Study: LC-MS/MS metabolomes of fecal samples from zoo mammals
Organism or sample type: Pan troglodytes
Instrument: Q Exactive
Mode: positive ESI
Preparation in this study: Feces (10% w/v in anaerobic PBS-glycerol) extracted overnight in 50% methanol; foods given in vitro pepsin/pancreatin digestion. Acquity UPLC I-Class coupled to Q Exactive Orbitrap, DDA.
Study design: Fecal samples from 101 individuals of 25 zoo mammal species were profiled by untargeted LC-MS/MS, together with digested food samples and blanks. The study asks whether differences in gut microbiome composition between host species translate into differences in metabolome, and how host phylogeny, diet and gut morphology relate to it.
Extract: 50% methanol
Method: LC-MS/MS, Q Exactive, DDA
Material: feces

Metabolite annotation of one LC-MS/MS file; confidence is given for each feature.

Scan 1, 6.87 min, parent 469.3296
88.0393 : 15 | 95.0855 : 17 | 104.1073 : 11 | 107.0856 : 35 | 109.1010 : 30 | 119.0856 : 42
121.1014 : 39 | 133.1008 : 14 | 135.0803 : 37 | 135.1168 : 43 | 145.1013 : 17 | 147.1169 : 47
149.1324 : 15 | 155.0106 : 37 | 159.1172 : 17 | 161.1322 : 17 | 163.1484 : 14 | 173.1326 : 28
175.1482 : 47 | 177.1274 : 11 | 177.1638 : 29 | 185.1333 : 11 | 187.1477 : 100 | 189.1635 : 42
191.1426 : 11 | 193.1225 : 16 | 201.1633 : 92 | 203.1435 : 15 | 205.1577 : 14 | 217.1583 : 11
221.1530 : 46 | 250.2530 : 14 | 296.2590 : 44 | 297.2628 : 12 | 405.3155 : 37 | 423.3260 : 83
Ion formula C30H45O4+; adduct and structure open. Likely class: Prenol lipids.
Peak assignments: m/z 423.3260 C29H43O2+ (loss of CH2O2); m/z 405.3155 C29H41O+ (loss of CH2O2 + H2O); m/z 221.1530 C14H21O2+; m/z 217.1583 C15H21O+; m/z 205.1577 C14H21O+; m/z 203.1435 C14H19O+; m/z 201.1633 C15H21+; m/z 193.1225 C12H17O2+; m/z 191.1426 C13H19O+; m/z 189.1635 C14H21+; m/z 187.1477 C14H19+; m/z 185.1333 C14H17+; m/z 177.1638 C13H21+; m/z 177.1274 C12H17O+; m/z 175.1482 C13H19+; m/z 173.1326 C13H17+; m/z 163.1484 C12H19+; m/z 161.1322 C12H17+; m/z 159.1172 C12H15+; m/z 149.1324 C11H17+; m/z 147.1169 C11H15+; m/z 145.1013 C11H13+; m/z 135.1168 C10H15+; m/z 135.0803 C9H11O+; m/z 133.1008 C10H13+; m/z 121.1014 C9H13+; m/z 119.0856 C9H11+; m/z 109.1010 C8H13+; m/z 107.0856 C8H11+; m/z 95.0855 C7H11+

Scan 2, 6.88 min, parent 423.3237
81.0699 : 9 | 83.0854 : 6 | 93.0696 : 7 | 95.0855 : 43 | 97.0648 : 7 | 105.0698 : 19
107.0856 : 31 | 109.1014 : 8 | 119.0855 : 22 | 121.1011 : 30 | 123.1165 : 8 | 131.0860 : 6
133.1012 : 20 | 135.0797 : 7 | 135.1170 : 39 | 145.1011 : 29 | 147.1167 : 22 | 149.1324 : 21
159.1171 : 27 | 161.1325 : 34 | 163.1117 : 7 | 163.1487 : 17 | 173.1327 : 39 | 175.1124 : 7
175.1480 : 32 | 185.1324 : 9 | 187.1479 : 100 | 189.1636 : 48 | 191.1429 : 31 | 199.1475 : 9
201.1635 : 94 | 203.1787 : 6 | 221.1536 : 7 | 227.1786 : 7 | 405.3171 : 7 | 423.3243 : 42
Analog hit: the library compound | CC(=CCCC(C)C1CCC2(C)C3=CCC4C(C)(C)C(=O)CCC4(C)C3CCC12C)C(=O)O | [M+H-H2O]+ | delta -14.0157 | -CH2. That gives C29H43O2+. The link is tentative. May be an in-source fragment of 1.
Peak assignments: m/z 423.3243 C29H43O2+ precursor; m/z 227.1786 C17H23+; m/z 203.1787 C15H23+; m/z 201.1635 C15H21+; m/z 191.1429 C13H19O+; m/z 189.1636 C14H21+; m/z 187.1479 C14H19+; m/z 185.1324 C14H17+; m/z 175.1480 C13H19+; m/z 173.1327 C13H17+; m/z 163.1487 C12H19+; m/z 161.1325 C12H17+; m/z 159.1171 C12H15+; m/z 149.1324 C11H17+; m/z 147.1167 C11H15+; m/z 145.1011 C11H13+; m/z 135.1170 C10H15+; m/z 133.1012 C10H13+; m/z 131.0860 C10H11+; m/z 123.1165 C9H15+; m/z 121.1011 C9H13+; m/z 119.0855 C9H11+; m/z 109.1014 C8H13+; m/z 107.0856 C8H11+; m/z 105.0698 C8H9+; m/z 95.0855 C7H11+; m/z 93.0696 C7H9+; m/z 81.0699 C6H9+

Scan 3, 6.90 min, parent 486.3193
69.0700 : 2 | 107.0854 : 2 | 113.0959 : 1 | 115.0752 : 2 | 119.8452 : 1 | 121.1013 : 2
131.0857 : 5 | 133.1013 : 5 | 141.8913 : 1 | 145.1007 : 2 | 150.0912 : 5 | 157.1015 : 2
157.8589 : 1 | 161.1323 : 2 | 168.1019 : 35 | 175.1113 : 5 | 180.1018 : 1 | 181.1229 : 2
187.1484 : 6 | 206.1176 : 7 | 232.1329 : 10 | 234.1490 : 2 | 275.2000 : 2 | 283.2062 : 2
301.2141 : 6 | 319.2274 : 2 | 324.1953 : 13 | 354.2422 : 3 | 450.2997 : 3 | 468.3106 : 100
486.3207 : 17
Ion formula C29H44NO5+; adduct and structure open.
Peak assignments: m/z 486.3207 C29H44NO5+ precursor; m/z 468.3106 C29H42NO4+ (loss of H2O); m/z 324.1953 C21H26NO2+; m/z 232.1329 C14H18NO2+; m/z 206.1176 C12H16NO2+; m/z 187.1484 C14H19+; m/z 175.1113 C12H15O+; m/z 168.1019 C9H14NO2+; m/z 150.0912 C9H12NO+; m/z 133.1013 C10H13+; m/z 131.0857 C10H11+

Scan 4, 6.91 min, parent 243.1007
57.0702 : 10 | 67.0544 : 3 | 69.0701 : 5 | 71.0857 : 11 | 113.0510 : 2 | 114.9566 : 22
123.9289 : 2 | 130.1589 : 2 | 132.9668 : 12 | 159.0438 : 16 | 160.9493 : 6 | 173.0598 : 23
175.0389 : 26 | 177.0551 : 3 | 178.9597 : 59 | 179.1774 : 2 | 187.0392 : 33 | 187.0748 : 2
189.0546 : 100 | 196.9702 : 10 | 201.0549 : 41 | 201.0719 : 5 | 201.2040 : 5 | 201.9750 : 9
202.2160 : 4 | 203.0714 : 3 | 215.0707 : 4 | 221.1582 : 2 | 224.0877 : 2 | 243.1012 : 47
Ion formula C15H15O3+; adduct and structure open. Likely class: Coumarins and derivatives.
Peak assignments: m/z 243.1012 C15H15O3+ precursor; m/z 201.0549 C12H9O3+ (loss of C3H6); m/z 189.0546 C11H9O3+ (loss of C4H6); m/z 187.0392 C11H7O3+ (loss of C4H8); m/z 175.0389 C10H7O3+ (loss of C5H8); m/z 173.0598 C11H9O2+ (loss of C4H6O); m/z 159.0438 C10H7O2+ (loss of C5H8O); m/z 69.0701 C5H9+; m/z 57.0702 C4H9+
Chance of each structure for C15H16O4 [M+H-H2O]+: Auraptenol, C=C(C)C(O)Cc1c(OC)ccc2ccc(=O)oc12: 0.30; Micromarin F, COc1ccc2ccc(=O)oc2c1CC=C(C)CO: 0.07; none of these: 0.63

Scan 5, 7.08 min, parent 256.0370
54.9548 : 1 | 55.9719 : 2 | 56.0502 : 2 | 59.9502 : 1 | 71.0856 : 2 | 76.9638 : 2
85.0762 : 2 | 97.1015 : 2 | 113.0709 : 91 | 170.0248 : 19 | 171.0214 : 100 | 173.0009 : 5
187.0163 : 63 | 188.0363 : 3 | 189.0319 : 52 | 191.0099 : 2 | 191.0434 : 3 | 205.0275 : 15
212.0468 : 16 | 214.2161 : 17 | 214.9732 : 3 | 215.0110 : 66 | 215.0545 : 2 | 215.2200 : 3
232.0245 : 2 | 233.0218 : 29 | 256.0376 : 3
No confident match or formula.

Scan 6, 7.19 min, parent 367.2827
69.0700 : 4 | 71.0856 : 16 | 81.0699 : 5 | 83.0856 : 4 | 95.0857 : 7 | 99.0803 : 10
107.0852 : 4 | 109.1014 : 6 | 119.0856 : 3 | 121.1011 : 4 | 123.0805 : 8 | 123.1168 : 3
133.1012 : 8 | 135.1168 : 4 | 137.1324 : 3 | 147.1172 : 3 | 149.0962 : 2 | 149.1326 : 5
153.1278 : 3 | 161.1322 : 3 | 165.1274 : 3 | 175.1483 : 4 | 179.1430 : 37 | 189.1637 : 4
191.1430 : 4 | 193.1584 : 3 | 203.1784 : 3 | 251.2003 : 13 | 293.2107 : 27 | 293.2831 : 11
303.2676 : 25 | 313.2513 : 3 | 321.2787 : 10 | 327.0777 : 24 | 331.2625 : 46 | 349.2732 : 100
Ion C22H39O4+, likely [M+H]+ of C22H38O4; structure open.
Peak assignments: m/z 349.2732 C22H37O3+ (loss of H2O); m/z 331.2625 C22H35O2+ (loss of 2 H2O); m/z 321.2787 C21H37O2+ (loss of CH2O2); m/z 303.2676 C21H35O+ (loss of CH2O2 + H2O); m/z 293.2831 C20H37O+ (loss of C2H2O3); m/z 293.2107 C18H29O3+ (loss of C4H10O); m/z 251.2003 C16H27O2+; m/z 189.1637 C14H21+; m/z 179.1430 C12H19O+; m/z 149.1326 C11H17+; m/z 135.1168 C10H15+; m/z 133.1012 C10H13+; m/z 123.0805 C8H11O+; m/z 121.1011 C9H13+; m/z 109.1014 C8H13+; m/z 107.0852 C8H11+; m/z 99.0803 C6H11O+; m/z 95.0857 C7H11+; m/z 81.0699 C6H9+; m/z 71.0856 C5H11+

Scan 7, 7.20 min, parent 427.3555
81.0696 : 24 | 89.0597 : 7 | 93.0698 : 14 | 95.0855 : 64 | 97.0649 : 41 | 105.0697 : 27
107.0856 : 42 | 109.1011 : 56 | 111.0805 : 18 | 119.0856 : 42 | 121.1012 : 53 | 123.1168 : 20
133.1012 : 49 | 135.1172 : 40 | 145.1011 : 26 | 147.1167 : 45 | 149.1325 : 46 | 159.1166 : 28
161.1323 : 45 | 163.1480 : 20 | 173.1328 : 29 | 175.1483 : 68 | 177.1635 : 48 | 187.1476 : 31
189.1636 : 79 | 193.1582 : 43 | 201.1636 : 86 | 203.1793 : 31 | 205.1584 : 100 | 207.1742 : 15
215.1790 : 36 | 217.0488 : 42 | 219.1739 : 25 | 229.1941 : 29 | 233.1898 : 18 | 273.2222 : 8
Ion formula C29H47O2+; adduct and structure open. Likely class: Prenol lipids.
Peak assignments: m/z 273.2222 C19H29O+; m/z 233.1898 C16H25O+; m/z 229.1941 C17H25+; m/z 219.1739 C15H23O+; m/z 215.1790 C16H23+; m/z 207.1742 C14H23O+; m/z 205.1584 C14H21O+; m/z 203.1793 C15H23+; m/z 201.1636 C15H21+; m/z 193.1582 C13H21O+; m/z 189.1636 C14H21+; m/z 187.1476 C14H19+; m/z 177.1635 C13H21+; m/z 175.1483 C13H19+; m/z 173.1328 C13H17+; m/z 163.1480 C12H19+; m/z 161.1323 C12H17+; m/z 159.1166 C12H15+; m/z 149.1325 C11H17+; m/z 147.1167 C11H15+; m/z 145.1011 C11H13+; m/z 135.1172 C10H15+; m/z 133.1012 C10H13+; m/z 123.1168 C9H15+; m/z 121.1012 C9H13+; m/z 119.0856 C9H11+; m/z 111.0805 C7H11O+; m/z 109.1011 C8H13+; m/z 107.0856 C8H11+; m/z 105.0697 C8H9+; m/z 97.0649 C6H9O+; m/z 95.0855 C7H11+; m/z 93.0698 C7H9+; m/z 81.0696 C6H9+

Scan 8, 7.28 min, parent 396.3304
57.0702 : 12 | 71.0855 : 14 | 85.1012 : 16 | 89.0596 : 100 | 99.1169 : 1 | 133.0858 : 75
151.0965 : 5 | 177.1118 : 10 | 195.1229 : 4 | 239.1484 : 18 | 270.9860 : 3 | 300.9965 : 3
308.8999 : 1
Ion C20H46NO6+, likely [M+NH4]+ of C20H42O6; structure open. Likely class: Organooxygen compounds.
Peak assignments: m/z 239.1484 C10H23O6+; m/z 195.1229 C8H19O5+; m/z 177.1118 C8H17O4+; m/z 151.0965 C6H15O4+; m/z 133.0858 C6H13O3+; m/z 89.0596 C4H9O2+; m/z 85.1012 C6H13+; m/z 71.0855 C5H11+; m/z 57.0702 C4H9+
Chance of each structure for C20H42O6 [M+NH4]+: 2-[2-[2-[2-(2-decoxyethoxy)ethoxy]ethoxy]ethoxy]ethanol, CCCCCCCCCCOCCOCCOCCOCCOCCO: 0.14; CCCCCCCCC(C)OCCOCCOCCOCCOCCO: 0.13; CCCCCCC(C)CCOCCOCCOCCOCCOCCO: 0.04; CCCCCCCC(CC)OCCOCCOCCOCCOCCO: 0.03; none of these: 0.66

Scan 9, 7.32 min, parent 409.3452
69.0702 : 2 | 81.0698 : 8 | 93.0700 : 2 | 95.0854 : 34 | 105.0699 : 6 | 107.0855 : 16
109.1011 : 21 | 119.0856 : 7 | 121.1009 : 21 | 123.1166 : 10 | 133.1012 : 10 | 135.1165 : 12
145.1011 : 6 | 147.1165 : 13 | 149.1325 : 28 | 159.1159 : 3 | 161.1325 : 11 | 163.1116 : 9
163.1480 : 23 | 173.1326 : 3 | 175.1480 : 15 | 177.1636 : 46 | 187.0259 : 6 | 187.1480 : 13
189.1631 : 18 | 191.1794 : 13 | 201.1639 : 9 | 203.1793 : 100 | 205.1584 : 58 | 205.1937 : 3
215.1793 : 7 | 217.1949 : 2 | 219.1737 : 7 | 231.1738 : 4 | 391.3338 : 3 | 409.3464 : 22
Ion formula C29H45O+; adduct and structure open. Likely class: Prenol lipids.
Peak assignments: m/z 409.3464 C29H45O+ precursor; m/z 219.1737 C15H23O+; m/z 215.1793 C16H23+; m/z 205.1584 C14H21O+; m/z 203.1793 C15H23+; m/z 201.1639 C15H21+; m/z 191.1794 C14H23+; m/z 189.1631 C14H21+; m/z 187.1480 C14H19+; m/z 177.1636 C13H21+; m/z 175.1480 C13H19+; m/z 163.1480 C12H19+; m/z 163.1116 C11H15O+; m/z 161.1325 C12H17+; m/z 149.1325 C11H17+; m/z 147.1165 C11H15+; m/z 145.1011 C11H13+; m/z 135.1165 C10H15+; m/z 133.1012 C10H13+; m/z 123.1166 C9H15+; m/z 121.1009 C9H13+; m/z 119.0856 C9H11+; m/z 109.1011 C8H13+; m/z 107.0855 C8H11+; m/z 105.0699 C8H9+; m/z 95.0854 C7H11+; m/z 81.0698 C6H9+

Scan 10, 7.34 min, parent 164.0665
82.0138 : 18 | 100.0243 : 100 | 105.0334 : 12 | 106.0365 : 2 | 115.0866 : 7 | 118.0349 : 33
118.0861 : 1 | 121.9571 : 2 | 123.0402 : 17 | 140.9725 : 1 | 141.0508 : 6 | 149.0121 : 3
No annotation.

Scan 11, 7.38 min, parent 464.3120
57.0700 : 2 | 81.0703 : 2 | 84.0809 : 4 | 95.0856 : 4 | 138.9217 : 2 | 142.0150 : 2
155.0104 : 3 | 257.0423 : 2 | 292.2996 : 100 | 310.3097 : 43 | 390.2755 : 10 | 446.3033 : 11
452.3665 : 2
Lipid LPE O-18:2 (C23H46NO6P, [M+H]+); chains and positions are not fixed.
Peak assignments: m/z 446.3033 C23H45NO5P+ (loss of H2O); m/z 390.2755 C20H41NO4P+ (loss of C3H6O2); m/z 310.3097 C20H40NO+; m/z 292.2996 C20H38N+

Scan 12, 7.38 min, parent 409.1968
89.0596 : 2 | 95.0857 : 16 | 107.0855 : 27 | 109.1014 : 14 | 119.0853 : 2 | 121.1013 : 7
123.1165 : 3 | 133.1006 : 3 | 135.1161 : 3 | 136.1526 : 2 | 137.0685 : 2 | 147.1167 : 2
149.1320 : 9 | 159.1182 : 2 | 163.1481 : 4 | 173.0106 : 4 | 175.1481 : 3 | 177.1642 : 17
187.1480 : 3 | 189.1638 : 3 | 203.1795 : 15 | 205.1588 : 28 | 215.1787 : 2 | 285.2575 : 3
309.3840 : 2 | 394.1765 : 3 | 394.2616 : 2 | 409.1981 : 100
Ion formula C23H30NaO5+; adduct and structure open. This ion alone may not settle the call.
Peak assignments: m/z 409.1981 C23H30NaO5+ precursor; m/z 215.1787 C16H23+; m/z 205.1588 C14H21O+; m/z 203.1795 C15H23+; m/z 189.1638 C14H21+; m/z 187.1480 C14H19+; m/z 177.1642 C13H21+; m/z 175.1481 C13H19+; m/z 163.1481 C12H19+; m/z 149.1320 C11H17+; m/z 147.1167 C11H15+; m/z 135.1161 C10H15+; m/z 133.1006 C10H13+; m/z 123.1165 C9H15+; m/z 121.1013 C9H13+; m/z 119.0853 C9H11+; m/z 109.1014 C8H13+; m/z 107.0855 C8H11+; m/z 95.0857 C7H11+

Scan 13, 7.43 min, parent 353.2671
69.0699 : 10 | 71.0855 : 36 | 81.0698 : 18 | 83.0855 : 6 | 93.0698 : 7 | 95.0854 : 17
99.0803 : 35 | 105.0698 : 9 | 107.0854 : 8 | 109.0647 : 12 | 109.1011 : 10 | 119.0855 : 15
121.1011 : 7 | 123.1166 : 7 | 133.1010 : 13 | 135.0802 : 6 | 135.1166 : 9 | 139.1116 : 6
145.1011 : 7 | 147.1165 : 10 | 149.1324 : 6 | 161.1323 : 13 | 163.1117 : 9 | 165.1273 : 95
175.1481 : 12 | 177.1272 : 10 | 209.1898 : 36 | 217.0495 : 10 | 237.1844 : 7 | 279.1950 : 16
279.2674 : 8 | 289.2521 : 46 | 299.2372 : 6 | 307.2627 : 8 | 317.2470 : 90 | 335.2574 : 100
Ion C21H37O4+, likely [M+H]+ of C21H36O4; structure open.
Peak assignments: m/z 335.2574 C21H35O3+ (loss of H2O); m/z 317.2470 C21H33O2+ (loss of 2 H2O); m/z 307.2627 C20H35O2+ (loss of CH2O2); m/z 299.2372 C21H31O+ (loss of 3 H2O); m/z 289.2521 C20H33O+ (loss of CH2O2 + H2O); m/z 279.2674 C19H35O+ (loss of C2H2O3); m/z 279.1950 C17H27O3+ (loss of C4H10O); m/z 237.1844 C15H25O2+; m/z 209.1898 C14H25O+; m/z 177.1272 C12H17O+; m/z 175.1481 C13H19+; m/z 165.1273 C11H17O+; m/z 163.1117 C11H15O+; m/z 161.1323 C12H17+; m/z 149.1324 C11H17+; m/z 147.1165 C11H15+; m/z 145.1011 C11H13+; m/z 139.1116 C9H15O+; m/z 135.1166 C10H15+; m/z 135.0802 C9H11O+; m/z 133.1010 C10H13+; m/z 123.1166 C9H15+; m/z 121.1011 C9H13+; m/z 119.0855 C9H11+; m/z 109.1011 C8H13+; m/z 109.0647 C7H9O+; m/z 107.0854 C8H11+; m/z 105.0698 C8H9+; m/z 99.0803 C6H11O+; m/z 95.0854 C7H11+; m/z 93.0698 C7H9+; m/z 83.0855 C6H11+; m/z 81.0698 C6H9+; m/z 71.0855 C5H11+; m/z 69.0699 C5H9+

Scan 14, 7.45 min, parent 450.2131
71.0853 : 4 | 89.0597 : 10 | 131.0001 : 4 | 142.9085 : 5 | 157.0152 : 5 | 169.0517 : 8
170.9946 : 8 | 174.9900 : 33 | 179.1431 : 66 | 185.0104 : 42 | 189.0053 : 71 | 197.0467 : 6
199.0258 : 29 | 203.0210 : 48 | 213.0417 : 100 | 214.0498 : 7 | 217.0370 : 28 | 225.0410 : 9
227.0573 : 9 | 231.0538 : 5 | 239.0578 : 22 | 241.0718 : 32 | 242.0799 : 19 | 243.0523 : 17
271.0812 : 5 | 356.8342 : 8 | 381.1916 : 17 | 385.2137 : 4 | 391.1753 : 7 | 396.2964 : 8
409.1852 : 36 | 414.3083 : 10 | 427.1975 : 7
Not annotated.

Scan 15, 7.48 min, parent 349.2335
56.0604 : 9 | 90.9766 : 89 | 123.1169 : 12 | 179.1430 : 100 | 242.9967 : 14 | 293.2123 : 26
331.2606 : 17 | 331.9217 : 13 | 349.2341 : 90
No confident match or formula.

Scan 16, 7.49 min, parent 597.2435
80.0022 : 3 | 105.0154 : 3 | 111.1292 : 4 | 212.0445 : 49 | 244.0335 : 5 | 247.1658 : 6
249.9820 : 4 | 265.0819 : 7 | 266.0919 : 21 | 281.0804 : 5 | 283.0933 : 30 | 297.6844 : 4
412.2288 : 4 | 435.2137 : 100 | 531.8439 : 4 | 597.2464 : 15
Ion C34H38NaO8+, likely [M+Na]+ of C34H38O8; structure open. Likely class: Coumarins and derivatives.
Peak assignments: m/z 597.2464 C34H38NaO8+ precursor; m/z 435.2137 C25H32NaO5+; m/z 283.0933 C15H16NaO4+; m/z 281.0804 C17H13O4+; m/z 266.0919 C15H15NaO3+•; m/z 247.1658 C14H24NaO2+; m/z 212.0445 C11H9NaO3+•

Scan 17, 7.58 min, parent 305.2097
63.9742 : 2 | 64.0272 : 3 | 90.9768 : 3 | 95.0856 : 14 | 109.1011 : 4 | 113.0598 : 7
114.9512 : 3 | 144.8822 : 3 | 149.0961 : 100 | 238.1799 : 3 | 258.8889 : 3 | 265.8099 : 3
Ion C19H29O3+, likely [M+H]+ of C19H28O3; structure open.
Peak assignments: m/z 149.0961 C10H13O+; m/z 113.0598 C6H9O2+; m/z 109.1011 C8H13+; m/z 95.0856 C7H11+
Chance of each structure for C19H28O3 [M+H]+: Cc1cc(C)c2c(c1C)OC(C)(CCCC(C)C(=O)O)CC2 (in silico): 0.15; none of these: 0.85

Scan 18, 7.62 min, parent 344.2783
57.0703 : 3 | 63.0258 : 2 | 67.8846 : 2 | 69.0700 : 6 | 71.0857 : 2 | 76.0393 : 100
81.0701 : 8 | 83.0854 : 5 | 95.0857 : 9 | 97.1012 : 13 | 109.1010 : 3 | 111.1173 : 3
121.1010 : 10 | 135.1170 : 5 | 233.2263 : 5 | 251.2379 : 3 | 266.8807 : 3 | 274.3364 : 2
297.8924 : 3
Ion formula C19H38NO4+; adduct and structure open. Likely class: Carboxylic acids and derivatives.
Peak assignments: m/z 233.2263 C17H29+; m/z 135.1170 C10H15+; m/z 121.1010 C9H13+; m/z 97.1012 C7H13+; m/z 95.0857 C7H11+; m/z 83.0854 C6H11+; m/z 81.0701 C6H9+; m/z 76.0393 C2H6NO2+; m/z 69.0700 C5H9+
